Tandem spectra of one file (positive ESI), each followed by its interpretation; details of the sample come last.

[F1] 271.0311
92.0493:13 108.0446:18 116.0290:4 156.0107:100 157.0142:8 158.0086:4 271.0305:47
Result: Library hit: sulfamethizole; C9H10N4O2S2; [M+H]+; Cc1nnc(NS(=O)(=O)c2ccc(N)cc2)s1. Compound class: Benzenoids / Benzene and substituted derivatives. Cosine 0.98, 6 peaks. Retention time: 2.2 min.

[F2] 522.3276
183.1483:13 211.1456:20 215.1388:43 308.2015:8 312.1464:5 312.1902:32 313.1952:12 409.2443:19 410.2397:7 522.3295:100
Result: Likely formula C26H43N5O6 ([M+H]+, ion C26H44N5O6+). Likely class: Polypeptides. Estimated probability 0.94. Retention time: 2.4 min.
Chance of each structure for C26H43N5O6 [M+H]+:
CCC(C)C(N)C(=O)N1CCCC1C(=O)N1CCCC1C(=O)N1CCCC1C(=O)NC(C(=O)O)C(C)C (in silico), p=0.08
CC(C)CC(N)C(=O)N1CCCC1C(=O)N1CCCC1C(=O)N1CCCC1C(=O)NC(C(=O)O)C(C)C (in silico), p=0.08
something else, p=0.84

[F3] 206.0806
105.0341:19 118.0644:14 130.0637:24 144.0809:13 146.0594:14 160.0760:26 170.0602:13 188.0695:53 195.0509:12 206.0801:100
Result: Composition C11H12NO3+; not identified further. Estimated probability 0.98. Retention time: 2.5 min.
Chance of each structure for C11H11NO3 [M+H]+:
Indolelactic acid, O=C(O)C(O)Cc1c[nH]c2ccccc12, p=0.44
3-Indolehydracrylic acid, O=C(O)CC(O)c1c[nH]c2ccccc12, p=0.03
something else, p=0.53

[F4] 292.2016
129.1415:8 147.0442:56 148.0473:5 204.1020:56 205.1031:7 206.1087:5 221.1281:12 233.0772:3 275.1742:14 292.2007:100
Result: Composition C16H26N3O2+; not identified further. May be an in-source fragment. Estimated probability 1.00. Retention time: 2.8 min.

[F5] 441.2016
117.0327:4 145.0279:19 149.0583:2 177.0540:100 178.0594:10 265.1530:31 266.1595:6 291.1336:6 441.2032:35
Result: Diferuloyl putrescine, C24H28N2O6, [M+H]+, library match (level 2). SMILES COc1cc(C=CC(=O)NCCCCNC(=O)C=Cc2ccc(O)c(OC)c2)ccc1O. Belongs to Phenols. Retention time: 3.4 min.

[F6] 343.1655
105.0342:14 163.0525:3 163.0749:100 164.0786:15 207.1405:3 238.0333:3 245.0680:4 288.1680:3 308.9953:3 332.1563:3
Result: Composition C19H23N2O4+; not identified further. May be an in-source fragment. Estimated probability 0.96. Retention time: 4.1 min.

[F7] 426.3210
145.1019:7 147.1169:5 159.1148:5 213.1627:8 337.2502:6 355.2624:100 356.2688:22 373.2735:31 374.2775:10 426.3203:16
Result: [M+NH4]+ of C24H40O5: cholic acid, CC(CCC(=O)O)C1CCC2C3C(O)CC4CC(O)CCC4(C)C3CC(O)C12C, or an isomer much like it. Likely class: Steroids and steroid derivatives. Estimated probability 0.95. Retention time: 4.5 min.
Chance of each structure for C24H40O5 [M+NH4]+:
cholic acid, CC(CCC(=O)O)C1CCC2C3C(O)CC4CC(O)CCC4(C)C3CC(O)C12C, p=0.44
Muricholic acid, CC(CCC(=O)O)C1CCC2C3C(O)C(O)C4CC(O)CCC4(C)C3CCC12C, p=0.10
CC(CCC(=O)O)C1C(O)CC2C3C(O)CC4CCCCC4(C)C3CC(O)C21C, p=0.07
CC(CCC(=O)O)C1CC(O)C2C3CCC4CC(O)CCC4(C)C3C(O)CC12C, p=0.05
1,3,12-Trihydroxycholan-24-oic acid, CC(CCC(=O)O)C1CCC2C3CCC4CC(O)CC(O)C4(C)C3CC(O)C12C, p=0.04
something else, p=0.30

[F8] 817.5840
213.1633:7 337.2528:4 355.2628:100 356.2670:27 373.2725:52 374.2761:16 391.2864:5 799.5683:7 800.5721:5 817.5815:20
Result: Composition C48H81O10+; not identified further. Likely class: Steroids and steroid derivatives. Estimated probability 1.00. Retention time: 4.5 min.
Chance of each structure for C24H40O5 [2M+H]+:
cholic acid, CC(CCC(=O)O)C1CCC2C3C(O)CC4CC(O)CCC4(C)C3CC(O)C12C, p=0.30
something else, p=0.70

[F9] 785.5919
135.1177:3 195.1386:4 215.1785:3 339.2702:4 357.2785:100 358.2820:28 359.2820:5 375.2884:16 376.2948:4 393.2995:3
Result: Composition C48H81O8+; not identified further. Likely class: Steroids and steroid derivatives. Estimated probability 1.00. Retention time: 5.2 min.
Chance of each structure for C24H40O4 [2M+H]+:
ChenoDeoxyCholic acid, CC(CCC(=O)O)C1CCC2C3C(O)CC4CC(O)CCC4(C)C3CCC12C, p=0.30
Hyodeoxycholic acid, CC(CCC(=O)O)C1CCC2C3CC(O)C4CC(O)CCC4(C)C3CCC12C, p=0.06
something else, p=0.64

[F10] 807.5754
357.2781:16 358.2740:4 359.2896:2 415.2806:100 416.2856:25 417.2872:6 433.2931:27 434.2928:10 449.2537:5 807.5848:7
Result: Composition C48H80NaO8+; not identified further. Likely class: Steroids and steroid derivatives. Estimated probability 0.97. Retention time: 5.2 min.

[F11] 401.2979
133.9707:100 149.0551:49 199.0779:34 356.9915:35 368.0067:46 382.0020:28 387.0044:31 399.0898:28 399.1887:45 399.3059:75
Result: Not annotated. Retention time: 5.6 min.

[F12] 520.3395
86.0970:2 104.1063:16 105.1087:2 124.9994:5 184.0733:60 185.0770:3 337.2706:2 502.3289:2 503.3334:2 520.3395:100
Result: Lipid: LPC 18:2 (C26H50NO7P, [M+H]+). Double-bond position and branching are not determined. Retention time: 5.9 min.

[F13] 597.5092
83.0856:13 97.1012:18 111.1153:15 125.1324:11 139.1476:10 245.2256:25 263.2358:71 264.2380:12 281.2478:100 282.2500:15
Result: Composition C36H69O6+; not identified further. Likely class: Fatty Acyls. Estimated probability 0.99. Retention time: 6.0 min.

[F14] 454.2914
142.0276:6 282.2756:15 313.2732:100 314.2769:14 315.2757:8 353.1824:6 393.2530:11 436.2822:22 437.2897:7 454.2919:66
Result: [M+H]+ of LPE 16:0, C21H44NO7P (rule-based lipid annotation). Retention time: 6.0 min.

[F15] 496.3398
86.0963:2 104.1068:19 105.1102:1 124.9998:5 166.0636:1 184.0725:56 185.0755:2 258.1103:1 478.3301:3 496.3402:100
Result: Fragments are those of a lysophosphatidylcholine. Mass fits LPC 16:0, C24H50NO7P, as [M+H]+. Branching and the place of the chain on the backbone are not determined. Retention time: 6.1 min.

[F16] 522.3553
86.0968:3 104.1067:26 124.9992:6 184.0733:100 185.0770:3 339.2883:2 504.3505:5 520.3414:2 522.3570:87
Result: Fragments are those of a lysophosphatidylcholine. Mass fits LPC 18:1, C26H52NO7P, as [M+H]+. Retention time: 6.4 min.

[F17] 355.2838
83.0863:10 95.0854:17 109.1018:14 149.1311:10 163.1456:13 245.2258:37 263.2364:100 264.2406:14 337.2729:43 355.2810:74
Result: Lipid MG 18:2 (C21H38O4, [M+H]+), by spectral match. Compound class: monoacylglycerol. Retention time: 6.7 min.

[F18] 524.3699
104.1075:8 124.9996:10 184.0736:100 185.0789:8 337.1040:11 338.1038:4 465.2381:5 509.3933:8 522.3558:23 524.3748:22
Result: LPC 18:0, C26H54NO7P, [M+H]+; lysophosphatidylcholine by its class-specific fragments. Retention time: 6.8 min.

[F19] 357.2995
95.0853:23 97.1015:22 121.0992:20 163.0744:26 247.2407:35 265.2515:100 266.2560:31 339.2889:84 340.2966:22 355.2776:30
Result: Likely formula C21H40O4 ([M+H]+, ion C21H41O4+). Likely class: Glycerolipids. Estimated probability 0.96. Retention time: 7.1 min.

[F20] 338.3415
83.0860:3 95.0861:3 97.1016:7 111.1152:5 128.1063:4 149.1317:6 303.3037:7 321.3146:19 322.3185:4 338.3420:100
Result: Likely formula C22H43NO ([M+H]+, ion C22H44NO+). Likely class: Fatty Acyls. Estimated probability 0.96. Retention time: 8.3 min.

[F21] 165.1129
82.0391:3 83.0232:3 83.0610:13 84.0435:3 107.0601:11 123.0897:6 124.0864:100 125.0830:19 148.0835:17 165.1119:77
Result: Composition C8H13N4+; not identified further. Estimated probability 1.00. Retention time: 9.7 min.

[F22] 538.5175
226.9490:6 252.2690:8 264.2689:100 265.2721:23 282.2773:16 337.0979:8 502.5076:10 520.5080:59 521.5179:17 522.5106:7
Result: Head-group and chain ions give ceramide: Cer 18:1;O2/16:0, C34H67NO3, [M+H]+. Double-bond positions are not determined. Retention time: 9.7 min.

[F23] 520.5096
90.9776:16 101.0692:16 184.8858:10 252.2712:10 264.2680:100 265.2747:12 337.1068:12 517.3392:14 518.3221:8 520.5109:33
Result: Best ion formula, uncertain: C34H66NO2+. Likely class: Sphingolipids. Estimated probability 0.84. Retention time: 9.8 min.

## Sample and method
Organism or sample type: Homo sapiens
Mass spectrometer: impact
Study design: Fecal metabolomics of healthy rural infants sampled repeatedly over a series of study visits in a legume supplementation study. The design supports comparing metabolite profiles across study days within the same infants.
Sample: material: feces; method: C18 reverse phase, ESI positive, Maxis Impact HD; extract: ethanol-water (9:1); clinical group: healthy; time: day 12
Data set: Malawi Legume Study
MassIVE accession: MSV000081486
